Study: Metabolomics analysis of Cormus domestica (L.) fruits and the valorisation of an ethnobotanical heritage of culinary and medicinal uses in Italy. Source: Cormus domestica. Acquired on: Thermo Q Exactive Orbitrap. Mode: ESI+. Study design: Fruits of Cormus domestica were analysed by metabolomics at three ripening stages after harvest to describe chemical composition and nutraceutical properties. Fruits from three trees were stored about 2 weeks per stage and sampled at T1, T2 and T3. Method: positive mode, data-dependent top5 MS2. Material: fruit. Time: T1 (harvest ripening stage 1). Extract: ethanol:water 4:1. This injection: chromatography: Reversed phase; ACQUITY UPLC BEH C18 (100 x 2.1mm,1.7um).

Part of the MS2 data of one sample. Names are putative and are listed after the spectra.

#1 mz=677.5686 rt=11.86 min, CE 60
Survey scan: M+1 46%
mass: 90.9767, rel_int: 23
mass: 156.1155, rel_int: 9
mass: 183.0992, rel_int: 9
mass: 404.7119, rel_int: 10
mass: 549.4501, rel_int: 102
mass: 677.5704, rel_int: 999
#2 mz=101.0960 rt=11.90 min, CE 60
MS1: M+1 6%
mass: 59.0493, rel_int: 999, annotation: C3H7O+ (C3H6 lost)
mass: 69.0700, rel_int: 307, annotation: C5H9+ (CH4O lost)
mass: 101.0962, rel_int: 140, annotation: C6H13O+ precursor
#3 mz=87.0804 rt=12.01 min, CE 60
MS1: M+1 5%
mass: 53.0389, rel_int: 50, annotation: C4H5+ (CH6O lost)
mass: 55.0545, rel_int: 999, annotation: C4H7+ (CH4O lost)
mass: 59.0493, rel_int: 76, annotation: C3H7O+ (C2H4 lost)
mass: 87.0806, rel_int: 911, annotation: C5H11O+ precursor
#4 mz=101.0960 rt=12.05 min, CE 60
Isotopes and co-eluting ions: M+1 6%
mass: 59.0493, rel_int: 999, annotation: C3H7O+ (C3H6 lost)
mass: 69.0700, rel_int: 306, annotation: C5H9+ (CH4O lost)
mass: 101.0962, rel_int: 142, annotation: C6H13O+ precursor
#5 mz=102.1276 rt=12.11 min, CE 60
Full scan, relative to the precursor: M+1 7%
mass: 57.0701, rel_int: 61, annotation: C4H9+ (C2H7N lost)
mass: 58.0653, rel_int: 118, annotation: C3H8N+ (C3H8 lost)
mass: 59.0493, rel_int: 29
mass: 60.0526, rel_int: 31
mass: 70.0652, rel_int: 16
mass: 70.0733, rel_int: 14
mass: 72.0808, rel_int: 43, annotation: C4H10N+ (C2H6 lost)
mass: 74.0965, rel_int: 171, annotation: C4H12N+ (C2H4 lost)
mass: 102.1279, rel_int: 999, annotation: C6H16N+ precursor

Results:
1 (677.5686): Unassigned.
2 (101.0960): Composition C6H13O+; not identified further. Class: Organooxygen compounds.
3 (87.0804): Likely formula C5H10O ([M+H]+, ion C5H11O+). Class: Organooxygen compounds.
Ranked candidates for C5H10O [M+H]+: 6% Pentanal, CCCCC=O; 5% 2-Pentanone, CCCC(C)=O; 5% Isovaleraldehyde, CC(C)CC=O; 84% none of these
4 (101.0960): Composition C6H13O+; not identified further. Class: Organooxygen compounds.
5 (102.1276): Composition C6H16N+; not identified further. Class: Organonitrogen compounds.
